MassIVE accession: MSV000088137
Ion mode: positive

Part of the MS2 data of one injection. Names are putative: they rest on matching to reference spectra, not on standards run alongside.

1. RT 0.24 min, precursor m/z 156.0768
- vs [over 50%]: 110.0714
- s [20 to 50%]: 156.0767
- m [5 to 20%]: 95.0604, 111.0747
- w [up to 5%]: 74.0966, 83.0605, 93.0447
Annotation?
histidine, NC(Cc1c[nH]cn1)C(=O)O; C6H9N3O2, [M+H]+. No standard was run. Likely class: Carboxylic acids and derivatives.
Chance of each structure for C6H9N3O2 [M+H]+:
  91% histidine, NC(Cc1c[nH]cn1)C(=O)O
  9% not listed
Assigned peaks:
  95.0604: C5H7N2+ (loss of CH3NO2)
  110.0714: C5H8N3+ histidine immonium
  156.0767: C6H10N3O2+ (precursor)

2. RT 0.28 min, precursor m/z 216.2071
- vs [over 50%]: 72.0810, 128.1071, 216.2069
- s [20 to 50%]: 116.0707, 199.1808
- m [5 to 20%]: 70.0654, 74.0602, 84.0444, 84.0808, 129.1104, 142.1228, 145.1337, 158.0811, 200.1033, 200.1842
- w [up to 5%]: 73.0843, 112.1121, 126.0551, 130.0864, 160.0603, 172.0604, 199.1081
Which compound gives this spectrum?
Likely formula C11H25N3O ([M+H]+, ion C11H26N3O+).
Chance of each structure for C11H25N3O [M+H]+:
  11% CCCC(=O)NCCCNCCCCN (in silico)
  4% N-[3-(4-aminobutylamino)propyl]-2-methylpropanamide, CC(C)C(=O)NCCCNCCCCN (in silico)
  85% not listed
Assigned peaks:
  70.0654: C4H8N+ (loss of C7H18N2O)
  72.0810: C4H10N+ (loss of C7H16N2O)
  74.0602: C3H8NO+ (loss of C8H18N2)
  84.0444: C4H6NO+ (loss of C7H20N2)
  84.0808: C5H10N+ (loss of C6H16N2O)
  128.1071: C7H14NO+ (loss of C4H12N2)
  142.1228: C8H16NO+ (loss of C3H10N2)
  145.1337: C7H17N2O+ (loss of C4H9N)
  199.1808: C11H23N2O+ (loss of NH3)
  216.2069: C11H26N3O+ (precursor)

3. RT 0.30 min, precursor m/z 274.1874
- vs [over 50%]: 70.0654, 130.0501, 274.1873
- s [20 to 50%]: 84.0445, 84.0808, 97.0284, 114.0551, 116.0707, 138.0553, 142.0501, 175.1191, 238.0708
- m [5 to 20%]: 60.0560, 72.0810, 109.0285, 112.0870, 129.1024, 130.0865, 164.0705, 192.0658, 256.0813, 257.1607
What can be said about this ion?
Likely formula C11H23N5O3 ([M+H]+, ion C11H24N5O3+). Likely class: Carboxylic acids and derivatives.
Assigned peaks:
  70.0654: C4H8N+
  72.0810: C4H10N+
  84.0445: C4H6NO+ (loss of C7H18N4O2)
  84.0808: C5H10N+ (loss of C6H14N4O3)
  97.0284: C5H5O2+ (loss of C6H19N5O)
  109.0285: C6H5O2+ (loss of C5H19N5O)
  112.0870: C5H10N3+ (loss of C6H14N2O3)
  114.0551: C5H8NO2+ (loss of C6H16N4O)
  116.0707: C5H10NO2+ (loss of C6H14N4O)
  129.1024: C6H13N2O+ (loss of C5H11N3O2)
  130.0501: C5H8NO3+ (loss of C6H16N4)
  130.0865: C6H12NO2+ (loss of C5H12N4O)
  138.0553: C7H8NO2+ (loss of C4H16N4O)
  142.0501: C6H8NO3+ (loss of C5H16N4)
  175.1191: C6H15N4O2+ (loss of C5H9NO)
  257.1607: C11H21N4O3+ (loss of NH3)
  274.1873: C11H24N5O3+ (precursor)

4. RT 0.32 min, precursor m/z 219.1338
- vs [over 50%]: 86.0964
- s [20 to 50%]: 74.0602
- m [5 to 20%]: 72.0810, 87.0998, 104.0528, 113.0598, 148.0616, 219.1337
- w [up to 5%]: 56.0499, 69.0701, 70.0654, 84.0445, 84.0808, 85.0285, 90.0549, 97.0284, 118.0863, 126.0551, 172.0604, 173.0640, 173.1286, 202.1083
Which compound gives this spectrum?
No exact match. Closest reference: Leu-Glu, CC(C)CC(N)C(=O)NC(CCC(=O)O)C(=O)O ([M+H]+ 261.1445), shifted by -42.0106 (-C2H2O). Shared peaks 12, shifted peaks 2. So [M+H]+ of C9H18N2O4. Treat the relationship as a lead only.
Assigned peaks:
  69.0701: C5H9+ (loss of C4H10N2O4)
  70.0654: C4H8N+ (loss of C5H11NO4)
  72.0810: C4H10N+ (loss of C5H9NO4)
  74.0602: C3H8NO+ (loss of C6H11NO3)
  84.0445: C4H6NO+ (loss of C5H13NO3)
  84.0808: C5H10N+ (loss of C4H9NO4)
  85.0285: C4H5O2+ (loss of C5H14N2O2)
  86.0964: C5H12N+ (loss of C4H7NO4)
  118.0863: C5H12NO2+ (loss of C4H7NO2)
  173.1286: C8H17N2O2+ (loss of CH2O2)
  219.1337: C9H19N2O4+ (precursor)

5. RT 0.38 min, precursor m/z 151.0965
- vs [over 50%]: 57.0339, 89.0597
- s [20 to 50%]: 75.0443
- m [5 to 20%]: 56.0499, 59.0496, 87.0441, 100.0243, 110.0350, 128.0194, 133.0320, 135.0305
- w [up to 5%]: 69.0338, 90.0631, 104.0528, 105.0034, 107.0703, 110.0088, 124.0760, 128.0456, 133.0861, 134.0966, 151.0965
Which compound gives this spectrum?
Likely formula C6H14O4 ([M+H]+, ion C6H15O4+).
Assigned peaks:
  57.0339: C3H5O+ (loss of C3H10O3)
  59.0496: C3H7O+ (loss of C3H8O3)
  75.0443: C3H7O2+ (loss of C3H8O2)
  87.0441: C4H7O2+ (loss of C2H8O2)
  89.0597: C4H9O2+ (loss of C2H6O2)
  151.0965: C6H15O4+ (precursor)

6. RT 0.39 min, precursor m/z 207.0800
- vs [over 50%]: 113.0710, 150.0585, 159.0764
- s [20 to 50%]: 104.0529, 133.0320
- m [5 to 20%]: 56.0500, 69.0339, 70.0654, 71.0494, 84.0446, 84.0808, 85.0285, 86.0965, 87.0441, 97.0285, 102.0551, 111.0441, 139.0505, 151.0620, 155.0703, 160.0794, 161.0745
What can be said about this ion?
C7H14N2O3S, seen as [M+H]+. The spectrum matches Glycyl-dl-methionine, CSCCC(NC(=O)CN)C(=O)O (MSI level 2).
Assigned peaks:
  56.0500: C3H6N+ (loss of C4H9NO3S)
  69.0339: C4H5O+ (loss of C3H10N2O2S)
  70.0654: C4H8N+ (loss of C3H7NO3S)
  84.0446: C4H6NO+ (loss of C3H9NO2S)
  84.0808: C5H10N+ (loss of C2H5NO3S)
  86.0965: C5H12N+ (loss of C2H3NO3S)
  87.0441: C4H7O2+ (loss of C3H8N2OS)
  102.0551: C4H8NO2+ (loss of C3H7NOS)
  104.0529: C4H10NS+ (loss of C3H5NO3)
  111.0441: C6H7O2+ (loss of CH8N2OS)
  113.0710: C5H9N2O+ (loss of C2H6O2S)
  133.0320: C5H9O2S+ (loss of C2H6N2O)
  150.0585: C5H12NO2S+ (loss of C2H3NO)
  159.0764: C6H11N2O3+ (loss of CH4S)
  161.0745: C6H13N2OS+ (loss of CH2O2)

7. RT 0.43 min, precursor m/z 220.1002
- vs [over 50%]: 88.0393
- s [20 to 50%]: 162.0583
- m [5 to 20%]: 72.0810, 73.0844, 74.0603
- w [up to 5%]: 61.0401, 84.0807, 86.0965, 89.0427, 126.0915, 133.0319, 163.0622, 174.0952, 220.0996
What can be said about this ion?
Likely formula C9H17NO3S ([M+H]+, ion C9H18NO3S+).
Assigned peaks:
  72.0810: C4H10N+ (loss of C5H8O3S)
  74.0603: C3H8NO+ (loss of C6H10O2S)
  88.0393: C3H6NO2+ (loss of C6H12OS)
  162.0583: C6H12NO2S+ (loss of C3H6O)
  220.0996: C9H18NO3S+ (precursor)

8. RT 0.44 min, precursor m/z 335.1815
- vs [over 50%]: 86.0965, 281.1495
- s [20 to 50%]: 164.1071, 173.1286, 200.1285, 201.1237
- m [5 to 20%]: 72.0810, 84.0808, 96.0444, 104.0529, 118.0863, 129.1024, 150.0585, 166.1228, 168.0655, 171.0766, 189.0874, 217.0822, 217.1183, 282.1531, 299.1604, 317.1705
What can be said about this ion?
Level 4: C14H26N2O7 | [M+H]+.
Assigned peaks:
  72.0810: C4H10N+
  84.0808: C5H10N+
  86.0965: C5H12N+
  96.0444: C5H6NO+
  118.0863: C5H12NO2+
  129.1024: C6H13N2O+
  164.1071: C10H14NO+ (loss of C4H13NO6)
  166.1228: C10H16NO+ (loss of C4H11NO6)
  168.0655: C8H10NO3+ (loss of C6H17NO4)
  171.0766: C7H11N2O3+ (loss of C7H16O4)
  173.1286: C8H17N2O2+ (loss of C6H10O5)
  189.0874: C7H13N2O4+ (loss of C7H14O3)
  200.1285: C10H18NO3+ (loss of C4H9NO4)
  201.1237: C9H17N2O3+ (loss of C5H10O4)
  217.0822: C8H13N2O5+ (loss of C6H14O2)
  217.1183: C9H17N2O4+ (loss of C5H10O3)
  281.1495: C14H21N2O4+ (loss of 3 H2O)
  299.1604: C14H23N2O5+ (loss of 2 H2O)
  317.1705: C14H25N2O6+ (loss of H2O)

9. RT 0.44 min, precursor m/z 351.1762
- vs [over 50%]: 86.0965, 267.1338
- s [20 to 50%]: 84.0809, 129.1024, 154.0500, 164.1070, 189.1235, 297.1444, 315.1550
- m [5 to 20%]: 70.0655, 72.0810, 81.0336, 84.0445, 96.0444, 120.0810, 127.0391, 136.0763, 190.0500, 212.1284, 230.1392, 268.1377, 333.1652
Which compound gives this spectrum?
Likely formula C14H26N2O8 ([M+H]+, ion C14H27N2O8+). Likely class: Carboxylic acids and derivatives.
Chance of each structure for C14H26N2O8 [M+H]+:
  10% CC(C)CC(NCC(=O)C(O)C(O)C(O)CO)C(=O)NCC(=O)O (in silico)
  3% CC(C)CC(NC(C=O)C(O)C(O)C(O)CO)C(=O)NCC(=O)O (in silico)
  87% not listed
Assigned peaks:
  70.0655: C4H8N+
  72.0810: C4H10N+
  81.0336: C5H5O+
  84.0445: C4H6NO+
  84.0809: C5H10N+
  86.0965: C5H12N+
  96.0444: C5H6NO+
  120.0810: C8H10N+
  127.0391: C6H7O3+
  129.1024: C6H13N2O+
  136.0763: C8H10NO+
  154.0500: C7H8NO3+ (loss of C7H19NO5)
  164.1070: C10H14NO+ (loss of C4H13NO7)
  189.1235: C8H17N2O3+ (loss of C6H10O5)
  190.0500: C10H8NO3+ (loss of C4H19NO5)
  212.1284: C11H18NO3+ (loss of C3H9NO5)
  230.1392: C11H20NO4+ (loss of C3H7NO4)
  267.1338: C13H19N2O4+ (loss of CH8O4)
  297.1444: C14H21N2O5+ (loss of 3 H2O)
  315.1550: C14H23N2O6+ (loss of 2 H2O)
  333.1652: C14H25N2O7+ (loss of H2O)

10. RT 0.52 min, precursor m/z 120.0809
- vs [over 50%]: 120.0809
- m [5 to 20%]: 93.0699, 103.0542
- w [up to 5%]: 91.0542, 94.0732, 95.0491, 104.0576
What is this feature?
Composition C8H10N+; not identified further.
Assigned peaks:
  91.0542: C7H7+ (loss of CH3N)
  93.0699: C7H9+ (loss of HCN)
  103.0542: C8H7+ (loss of NH3)
  120.0809: C8H10N+ (precursor)

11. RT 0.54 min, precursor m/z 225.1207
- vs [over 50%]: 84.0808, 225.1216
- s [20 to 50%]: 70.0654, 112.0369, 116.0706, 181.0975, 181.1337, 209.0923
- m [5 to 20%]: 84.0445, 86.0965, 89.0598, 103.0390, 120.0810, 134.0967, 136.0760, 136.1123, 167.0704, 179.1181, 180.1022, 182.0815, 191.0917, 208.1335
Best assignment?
Composition C9H18N2NaO3+; not identified further.
Chance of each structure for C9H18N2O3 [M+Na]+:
  7% Ala-Leu, CC(C)CC(NC(=O)C(C)N)C(=O)O
  4% Leu-ala, CC(C)CC(N)C(=O)NC(C)C(=O)O
  4% Ala-Ile, CCC(C)C(NC(=O)C(C)N)C(=O)O
  85% not listed
Assigned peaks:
  70.0654: C4H8N+ (loss of C5H10NNaO3)
  84.0445: C4H6NO+ (loss of C5H12NNaO2)
  84.0808: C5H10N+ (loss of C4H8NNaO3)
  86.0965: C5H12N+ (loss of C4H6NNaO3)
  89.0598: C4H9O2+ (loss of C5H9N2NaO)
  103.0390: C4H7O3+ (loss of C5H11N2Na)
  112.0369: C3H7NNaO2+ (loss of C6H11NO)
  116.0706: C5H10NO2+ (loss of C4H8NNaO)
  120.0810: C8H10N+ (loss of CH8NNaO3)
  134.0967: C9H12N+ (loss of H6NNaO3)
  136.0760: C8H10NO+ (loss of CH8NNaO2)
  136.1123: C9H14N+ (loss of H4NNaO3)
  225.1216: C9H18N2NaO3+ (precursor)

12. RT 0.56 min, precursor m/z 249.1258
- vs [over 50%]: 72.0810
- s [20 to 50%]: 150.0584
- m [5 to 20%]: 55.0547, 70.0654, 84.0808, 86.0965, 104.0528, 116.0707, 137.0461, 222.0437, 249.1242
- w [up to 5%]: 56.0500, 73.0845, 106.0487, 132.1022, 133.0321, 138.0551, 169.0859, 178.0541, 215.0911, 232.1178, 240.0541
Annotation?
C10H20N2O3S, [M+H]+: CSCCC(NC(=O)C(N)C(C)C)C(=O)O or an isomer (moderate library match).
Assigned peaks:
  55.0547: C4H7+ (loss of C6H14N2O3S)
  56.0500: C3H6N+ (loss of C7H15NO3S)
  70.0654: C4H8N+ (loss of C6H13NO3S)
  72.0810: C4H10N+ (loss of C6H11NO3S)
  84.0808: C5H10N+ (loss of C5H11NO3S)
  86.0965: C5H12N+ (loss of C5H9NO3S)
  104.0528: C4H10NS+ (loss of C6H11NO3)
  133.0321: C5H9O2S+ (loss of C5H12N2O)
  150.0584: C5H12NO2S+ (loss of C5H9NO)
  249.1242: C10H21N2O3S+ (precursor)

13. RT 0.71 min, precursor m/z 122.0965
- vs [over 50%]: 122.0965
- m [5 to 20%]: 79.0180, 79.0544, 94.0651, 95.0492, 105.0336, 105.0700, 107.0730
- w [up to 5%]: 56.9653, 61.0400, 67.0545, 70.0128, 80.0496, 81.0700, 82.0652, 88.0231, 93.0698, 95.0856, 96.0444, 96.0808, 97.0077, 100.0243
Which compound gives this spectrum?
Likely formula C8H11N ([M+H]+, ion C8H12N+).
Assigned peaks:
  67.0545: C5H7+ (loss of C3H5N)
  79.0544: C6H7+ (loss of C2H5N)
  80.0496: C5H6N+ (loss of C3H6)
  81.0700: C6H9+ (loss of C2H3N)
  82.0652: C5H8N+ (loss of C3H4)
  93.0698: C7H9+ (loss of CH3N)
  94.0651: C6H8N+ (loss of C2H4)
  95.0856: C7H11+ (loss of HCN)
  96.0808: C6H10N+ (loss of C2H2)
  105.0700: C8H9+ (loss of NH3)
  107.0730: C7H9N+•
  122.0965: C8H12N+ (precursor)

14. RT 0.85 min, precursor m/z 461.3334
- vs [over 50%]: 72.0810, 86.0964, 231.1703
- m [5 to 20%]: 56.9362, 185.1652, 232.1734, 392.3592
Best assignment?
Composition C22H45N4O6+; not identified further.
Assigned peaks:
  72.0810: C4H10N+
  86.0964: C5H12N+
  185.1652: C10H21N2O+
  231.1703: C11H23N2O3+

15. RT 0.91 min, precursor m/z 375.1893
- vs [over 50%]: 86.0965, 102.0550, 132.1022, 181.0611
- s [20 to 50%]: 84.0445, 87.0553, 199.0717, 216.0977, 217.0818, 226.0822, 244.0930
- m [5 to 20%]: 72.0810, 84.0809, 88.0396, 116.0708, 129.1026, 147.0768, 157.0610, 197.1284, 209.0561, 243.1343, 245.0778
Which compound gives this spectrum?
Likely formula C15H26N4O7 ([M+H]+, ion C15H27N4O7+).
Chance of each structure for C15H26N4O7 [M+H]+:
  9% Asn-Glu-Ile, CCC(C)C(NC(=O)C(CCC(=O)O)NC(=O)C(N)CC(N)=O)C(=O)O
  6% Asn-Glu-Leu, CC(C)CC(NC(=O)C(CCC(=O)O)NC(=O)C(N)CC(N)=O)C(=O)O
  85% not listed
Assigned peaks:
  72.0810: C4H10N+
  84.0445: C4H6NO+
  84.0809: C5H10N+
  86.0965: C5H12N+
  87.0553: C3H7N2O+
  88.0396: C3H6NO2+
  102.0550: C4H8NO2+
  116.0708: C5H10NO2+
  129.1026: C6H13N2O+
  132.1022: C6H14NO2+
  147.0768: C5H11N2O3+
  157.0610: C6H9N2O3+
  181.0611: C8H9N2O3+ (loss of C7H18N2O4)
  197.1284: C10H17N2O2+ (loss of C5H10N2O5)
  199.0717: C8H11N2O4+ (loss of C7H16N2O3)
  216.0977: C8H14N3O4+ (loss of C7H13NO3)
  217.0818: C8H13N2O5+ (loss of C7H14N2O2)
  226.0822: C9H12N3O4+ (loss of C6H15NO3)
  243.1343: C11H19N2O4+ (loss of C4H8N2O3)
  244.0930: C9H14N3O5+ (loss of C6H13NO2)
  245.0778: C9H13N2O6+ (loss of C6H14N2O)

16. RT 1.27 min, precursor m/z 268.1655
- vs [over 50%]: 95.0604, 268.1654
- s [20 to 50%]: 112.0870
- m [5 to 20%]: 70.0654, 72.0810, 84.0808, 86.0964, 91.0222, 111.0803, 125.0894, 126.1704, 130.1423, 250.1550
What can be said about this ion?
Likely formula C13H21N3O3 ([M+H]+, ion C13H22N3O3+). Likely class: Fatty Acyls.
Chance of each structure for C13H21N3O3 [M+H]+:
  18% O=C(O)CCCCCCC(=O)NCCc1cnc[nH]1 (in silico)
  82% not listed
Assigned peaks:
  70.0654: C4H8N+ (loss of C9H14N2O3)
  72.0810: C4H10N+ (loss of C9H12N2O3)
  84.0808: C5H10N+ (loss of C8H12N2O3)
  86.0964: C5H12N+ (loss of C8H10N2O3)
  95.0604: C5H7N2+ (loss of C8H15NO3)
  111.0803: C7H11O+ (loss of C6H11N3O2)
  112.0870: C5H10N3+ (loss of C8H12O3)
  250.1550: C13H20N3O2+ (loss of H2O)
  268.1654: C13H22N3O3+ (precursor)

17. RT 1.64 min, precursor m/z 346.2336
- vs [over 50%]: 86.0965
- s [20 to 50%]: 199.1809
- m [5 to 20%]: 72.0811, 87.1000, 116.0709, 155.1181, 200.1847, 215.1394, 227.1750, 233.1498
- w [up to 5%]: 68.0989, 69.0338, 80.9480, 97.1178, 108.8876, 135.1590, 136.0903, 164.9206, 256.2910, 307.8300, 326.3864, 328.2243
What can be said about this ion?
Likely formula C16H31N3O5 ([M+H]+, ion C16H32N3O5+). Likely class: Polypeptides.
Assigned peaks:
  72.0811: C4H10N+
  86.0965: C5H12N+
  116.0709: C5H10NO2+
  155.1181: C8H15N2O+ (loss of C8H17NO4)
  199.1809: C11H23N2O+ (loss of C5H9NO4)
  215.1394: C10H19N2O3+ (loss of C6H13NO2)
  227.1750: C12H23N2O2+ (loss of C4H9NO3)
  233.1498: C10H21N2O4+ (loss of C6H11NO)
  328.2243: C16H30N3O4+ (loss of H2O)

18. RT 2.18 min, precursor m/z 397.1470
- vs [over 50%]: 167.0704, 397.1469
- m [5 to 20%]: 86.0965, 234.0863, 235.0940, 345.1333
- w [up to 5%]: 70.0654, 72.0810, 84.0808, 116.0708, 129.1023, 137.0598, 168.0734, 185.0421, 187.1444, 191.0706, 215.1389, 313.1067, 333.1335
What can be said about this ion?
Likely formula C17H26O9 ([M+Na]+, ion C17H26NaO9+).
Chance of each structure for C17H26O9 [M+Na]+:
  43% Dihydrosyringin, COc1cc(CCCO)cc(OC)c1OC1OC(CO)C(O)C(O)C1O
  57% not listed
Assigned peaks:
  167.0704: C9H11O3+
  235.0940: C11H16NaO4+ (loss of C6H10O5)
  397.1469: C17H26NaO9+ (precursor)

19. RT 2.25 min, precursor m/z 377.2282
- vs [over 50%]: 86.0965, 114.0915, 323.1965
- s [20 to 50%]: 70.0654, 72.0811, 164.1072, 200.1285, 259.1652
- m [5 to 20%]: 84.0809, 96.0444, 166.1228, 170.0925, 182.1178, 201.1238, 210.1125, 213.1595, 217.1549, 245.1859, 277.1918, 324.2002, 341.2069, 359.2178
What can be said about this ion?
Likely formula C17H32N2O7 ([M+H]+, ion C17H33N2O7+).
Assigned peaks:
  70.0654: C4H8N+
  72.0811: C4H10N+
  84.0809: C5H10N+
  86.0965: C5H12N+
  96.0444: C5H6NO+
  114.0915: C6H12NO+
  164.1072: C10H14NO+
  166.1228: C10H16NO+
  182.1178: C10H16NO2+ (loss of C7H17NO5)
  200.1285: C10H18NO3+ (loss of C7H15NO4)
  201.1238: C9H17N2O3+ (loss of C8H16O4)
  213.1595: C11H21N2O2+ (loss of C6H12O5)
  217.1549: C10H21N2O3+ (loss of C7H12O4)
  245.1859: C12H25N2O3+ (loss of C5H8O4)
  259.1652: C12H23N2O4+ (loss of C5H10O3)
  277.1918: C16H25N2O2+ (loss of CH8O5)
  323.1965: C17H27N2O4+ (loss of 3 H2O)
  341.2069: C17H29N2O5+ (loss of 2 H2O)
  359.2178: C17H31N2O6+ (loss of H2O)

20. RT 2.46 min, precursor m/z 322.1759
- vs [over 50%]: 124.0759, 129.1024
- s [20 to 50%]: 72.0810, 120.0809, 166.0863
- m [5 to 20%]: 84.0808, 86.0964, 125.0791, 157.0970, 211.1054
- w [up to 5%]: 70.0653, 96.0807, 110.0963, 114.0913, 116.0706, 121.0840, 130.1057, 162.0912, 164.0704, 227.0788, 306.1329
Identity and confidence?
Likely formula C16H23N3O4 ([M+H]+, ion C16H24N3O4+).
Assigned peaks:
  70.0653: C4H8N+
  72.0810: C4H10N+
  84.0808: C5H10N+
  86.0964: C5H12N+
  114.0913: C6H12NO+
  120.0809: C8H10N+
  124.0759: C7H10NO+ (loss of C9H14N2O3)
  129.1024: C6H13N2O+ (loss of C10H11NO3)
  157.0970: C7H13N2O2+ (loss of C9H11NO2)
  166.0863: C9H12NO2+ (loss of C7H12N2O2)

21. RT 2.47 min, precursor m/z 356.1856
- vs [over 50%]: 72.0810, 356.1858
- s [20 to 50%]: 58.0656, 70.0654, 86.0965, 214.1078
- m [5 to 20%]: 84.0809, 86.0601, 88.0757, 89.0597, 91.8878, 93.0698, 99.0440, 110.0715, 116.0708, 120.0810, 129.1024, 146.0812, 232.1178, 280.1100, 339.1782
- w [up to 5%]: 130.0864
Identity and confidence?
Composition C21H26NO4+; not identified further.
Assigned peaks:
  58.0656: C3H8N+
  70.0654: C4H8N+
  72.0810: C4H10N+
  84.0809: C5H10N+
  86.0601: C4H8NO+
  86.0965: C5H12N+
  88.0757: C4H10NO+
  93.0698: C7H9+
  99.0440: C5H7O2+
  116.0708: C5H10NO2+
  120.0810: C8H10N+
  130.0864: C6H12NO2+
  146.0812: C6H12NO3+
  214.1078: C10H16NO4+ (loss of C11H10)
  280.1100: C18H16O3+•
  356.1858: C21H26NO4+ (precursor)

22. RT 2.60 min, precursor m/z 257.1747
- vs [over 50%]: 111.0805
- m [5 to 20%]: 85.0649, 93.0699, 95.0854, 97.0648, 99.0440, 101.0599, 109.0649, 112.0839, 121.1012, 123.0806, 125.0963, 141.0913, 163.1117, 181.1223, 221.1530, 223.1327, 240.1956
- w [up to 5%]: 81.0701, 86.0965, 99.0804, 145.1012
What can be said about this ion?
Composition C14H25O4+; not identified further.
Assigned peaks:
  81.0701: C6H9+ (loss of C8H16O4)
  85.0649: C5H9O+ (loss of C9H16O3)
  93.0699: C7H9+ (loss of C7H16O4)
  95.0854: C7H11+ (loss of C7H14O4)
  97.0648: C6H9O+ (loss of C8H16O3)
  99.0440: C5H7O2+ (loss of C9H18O2)
  99.0804: C6H11O+ (loss of C8H14O3)
  101.0599: C5H9O2+ (loss of C9H16O2)
  109.0649: C7H9O+ (loss of C7H16O3)
  111.0805: C7H11O+ (loss of C7H14O3)
  121.1012: C9H13+ (loss of C5H12O4)
  123.0806: C8H11O+ (loss of C6H14O3)
  125.0963: C8H13O+ (loss of C6H12O3)
  141.0913: C8H13O2+ (loss of C6H12O2)
  145.1012: C11H13+ (loss of C3H12O4)
  163.1117: C11H15O+ (loss of C3H10O3)
  181.1223: C11H17O2+ (loss of C3H8O2)
  221.1530: C14H21O2+ (loss of 2 H2O)
  223.1327: C13H19O3+ (loss of CH6O)

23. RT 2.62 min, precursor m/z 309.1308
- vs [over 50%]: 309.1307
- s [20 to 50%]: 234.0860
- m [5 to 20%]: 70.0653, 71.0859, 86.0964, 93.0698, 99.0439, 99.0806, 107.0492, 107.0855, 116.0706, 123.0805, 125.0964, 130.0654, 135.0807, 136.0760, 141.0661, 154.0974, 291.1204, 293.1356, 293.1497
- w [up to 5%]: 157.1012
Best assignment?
Best formula C12H16N6O4 as [M+H]+; not identified further.
Assigned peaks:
  70.0653: C4H8N+
  71.0859: C5H11+
  86.0964: C5H12N+
  93.0698: C7H9+
  99.0439: C5H7O2+
  99.0806: C6H11O+
  107.0492: C7H7O+
  107.0855: C8H11+
  116.0706: C5H10NO2+ (loss of C7H7N5O2)
  123.0805: C8H11O+ (loss of C4H6N6O3)
  125.0964: C8H13O+ (loss of C4H4N6O3)
  130.0654: C9H8N+ (loss of C3H9N5O4)
  136.0760: C8H10NO+ (loss of C4H7N5O3)
  141.0661: C6H9N2O2+ (loss of C6H8N4O2)
  154.0974: C7H12N3O+ (loss of C5H5N3O3)
  234.0860: C9H10N6O2+•
  291.1204: C12H15N6O3+ (loss of H2O)
  309.1307: C12H17N6O4+ (precursor)

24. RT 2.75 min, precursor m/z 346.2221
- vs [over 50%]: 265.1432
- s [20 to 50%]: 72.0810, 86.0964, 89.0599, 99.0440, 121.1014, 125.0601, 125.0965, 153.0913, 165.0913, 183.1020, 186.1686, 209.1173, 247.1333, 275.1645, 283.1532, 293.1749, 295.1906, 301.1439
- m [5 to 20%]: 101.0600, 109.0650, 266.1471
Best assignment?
Composition C17H32NO6+; not identified further.
Assigned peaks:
  89.0599: C4H9O2+
  99.0440: C5H7O2+
  101.0600: C5H9O2+
  109.0650: C7H9O+
  121.1014: C9H13+
  125.0601: C7H9O2+
  125.0965: C8H13O+
  153.0913: C9H13O2+ (loss of C8H19NO4)
  165.0913: C10H13O2+ (loss of C7H19NO4)
  183.1020: C10H15O3+ (loss of C7H17NO3)
  247.1333: C15H19O3+ (loss of C2H13NO3)
  265.1432: C15H21O4+ (loss of C2H11NO2)
  275.1645: C17H23O3+ (loss of H9NO3)
  293.1749: C17H25O4+ (loss of 2 H2O + NH3)

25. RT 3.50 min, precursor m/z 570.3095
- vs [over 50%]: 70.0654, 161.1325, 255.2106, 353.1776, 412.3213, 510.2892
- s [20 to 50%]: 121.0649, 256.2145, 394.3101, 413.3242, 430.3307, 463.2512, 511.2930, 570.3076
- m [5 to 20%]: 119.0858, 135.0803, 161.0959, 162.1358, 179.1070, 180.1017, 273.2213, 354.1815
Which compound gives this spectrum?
Likely formula C29H47NO8S ([M+H]+, ion C29H48NO8S+).
Assigned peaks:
  70.0654: C4H8N+
  119.0858: C9H11+
  121.0649: C8H9O+
  135.0803: C9H11O+
  161.0959: C11H13O+
  161.1325: C12H17+
  179.1070: C11H15O2+
  180.1017: C10H14NO2+
  255.2106: C19H27+
  273.2213: C19H29O+
  353.1776: C19H29O4S+
  394.3101: C27H40NO+ (loss of C2H8O7S)
  412.3213: C27H42NO2+ (loss of C2H6O6S)
  430.3307: C27H44NO3+ (loss of C2H4O5S)
  463.2512: C26H39O5S+ (loss of C3H9NO3)
  510.2892: C27H44NO6S+ (loss of C2H4O2)
  570.3076: C29H48NO8S+ (precursor)
